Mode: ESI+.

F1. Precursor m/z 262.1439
98.0602 <1> C5H8NO+ (loss of C10H12O2)
146.0962 <1> C10H12N+ (loss of C5H8O3)
164.1435 <1> C11H18N+ (loss of C4H2O3)
170.0815 <1> C8H12NO3+ (loss of C7H8)
184.0972 <1> C9H14NO3+ (loss of C6H6)
198.1289 <1> C14H16N+ (loss of CH2O2 + H2O)
200.1437 <1> C14H18N+ (loss of CH2O3)
202.0860 <1> C12H12NO2+ (loss of C3H8O)
202.1225 <1> C13H16NO+ (loss of C2H4O2)
216.1031 <2> C13H14NO2+ (loss of C2H6O)
216.1389 <1> C14H18NO+ (loss of CH2O2)
218.1186 <1> C13H16NO2+ (loss of C2H4O)
218.1541 <1> C14H20NO+ (loss of CO2)
244.0944 <1>
244.1343 <3> C15H18NO2+ (loss of H2O)
262.1440 <100> precursor
Which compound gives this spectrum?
Composition C15H20NO3+; not identified further. (p = 1.00). Retention 0.7 min.

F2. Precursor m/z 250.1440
84.0446 <1> C4H6NO+ (loss of C10H14O2)
96.0446 <1> C5H6NO+ (loss of C9H14O2)
98.0601 <2> C5H8NO+ (loss of C9H12O2)
126.0551 <4> C6H8NO2+ (loss of C8H12O)
138.0551 <12> C7H8NO2+ (loss of C7H12O)
140.0708 <1> C7H10NO2+ (loss of C7H10O)
144.0659 <1> C6H10NO3+ (loss of C8H10)
158.0816 <3> C7H12NO3+ (loss of C7H8)
168.0658 <3> C8H10NO3+ (loss of C6H10)
176.1068 <2> C11H14NO+ (loss of C3H6O2)
182.0820 <2> C9H12NO3+ (loss of C5H8)
186.0763 <1>
188.1073 <1> C12H14NO+ (loss of C2H6O2)
190.1225 <2> C12H16NO+ (loss of C2H4O2)
200.0915 <2>
204.1020 <3> C12H14NO2+ (loss of C2H6O)
204.1385 <2> C13H18NO+ (loss of CH2O2)
206.1180 <2> C12H16NO2+ (loss of C2H4O)
218.1021 <4>
232.0969 <5>
232.1336 <4> C14H18NO2+ (loss of H2O)
250.1442 <100> precursor
Best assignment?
Composition C14H20NO3+; not identified further. (p = 0.95). Retention 0.7 min.

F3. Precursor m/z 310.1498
84.0447 <7> C4H6NO+
87.0443 <13> C4H7O2+
97.0285 <7> C5H5O2+
98.0602 <10> C5H8NO+
102.0551 <8> C4H8NO2+
103.0391 <12> C4H7O3+
116.0707 <23> C5H10NO2+ (loss of C7H14O6)
124.1123 <12> C8H14N+ (loss of C4H10O8)
130.0866 <34> C6H12NO2+ (loss of C6H12O6)
144.0656 <11> C6H10NO3+ (loss of C6H14O5)
146.0813 <12> C6H12NO3+ (loss of C6H12O5)
148.0970 <21> C6H14NO3+ (loss of C6H10O5)
158.0815 <43> C7H12NO3+ (loss of C5H12O5)
180.1021 <8> C10H14NO2+ (loss of C2H10O6)
190.1075 <7> C8H16NO4+ (loss of C4H8O4)
218.1025 <22> C9H16NO5+ (loss of C3H8O3)
250.1441 <9>
260.1130 <22> C11H18NO6+ (loss of CH6O2)
278.1237 <100> C11H20NO7+ (loss of CH4O)
292.1305 <11>
292.1598 <6>
293.1151 <10>
Best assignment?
Likely formula C12H23NO8 ([M+H]+, ion C12H24NO8+). (p = 0.95). Retention 0.7 min.

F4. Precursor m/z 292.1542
96.0808 <1> C6H10N+ (loss of C10H12O4)
98.0604 <1> C5H8NO+ (loss of C11H14O3)
110.0966 <1> C7H12N+ (loss of C9H10O4)
111.0442 <1> C6H7O2+ (loss of C10H15NO2)
176.1435 <1> C12H18N+ (loss of C4H4O4)
192.1020 <1> C11H14NO2+ (loss of C5H8O2)
192.1391 <1> C12H18NO+ (loss of C4H4O3)
204.1019 <1> C12H14NO2+ (loss of C4H8O2)
228.1390 <1> C15H18NO+ (loss of CH2O2 + H2O)
230.1182 <1> C14H16NO2+ (loss of C2H6O2)
232.1337 <1> C14H18NO2+ (loss of C2H4O2)
246.1104 <1>
246.1496 <1> C15H20NO2+ (loss of CH2O2)
248.1273 <1>
248.1660 <1>
256.1336 <1> C16H18NO2+ (loss of 2 H2O)
264.1220 <1>
274.1086 <3>
274.1447 <4> C16H20NO3+ (loss of H2O)
274.1809 <1>
275.1403 <1>
292.1549 <100> precursor
Annotation?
Composition C16H22NO4+; not identified further. (p = 1.00). Retention 0.7 min.

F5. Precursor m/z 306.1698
96.0808 <1> C6H10N+
108.0808 <1> C7H10N+ (loss of C10H14O4)
112.0757 <1> C6H10NO+ (loss of C11H14O3)
130.0864 <1> C6H12NO2+ (loss of C11H12O2)
206.1178 <1> C12H16NO2+ (loss of C5H8O2)
244.1337 <1> C15H18NO2+ (loss of C2H6O2)
246.1133 <1> C14H16NO3+ (loss of C3H8O)
260.1299 <1>
260.1656 <1> C16H22NO2+ (loss of CH2O2)
261.1231 <1>
262.1453 <1>
262.1807 <3> C16H24NO2+ (loss of CO2)
274.1471 <1>
288.1271 <2>
288.1613 <2>
289.1176 <1>
306.1702 <100> precursor
Best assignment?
Composition C17H24NO4+; not identified further. (p = 0.95). Retention 0.7 min.

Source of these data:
Source given for the study: environmental samples
Acquired on: Q-Exactive
Preparation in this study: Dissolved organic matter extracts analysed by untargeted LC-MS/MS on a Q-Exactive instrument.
Method: Q-Exactive LC-MS/MS
Material: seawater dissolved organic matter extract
Project: DOM Scripps Pier - 02162016
Tags: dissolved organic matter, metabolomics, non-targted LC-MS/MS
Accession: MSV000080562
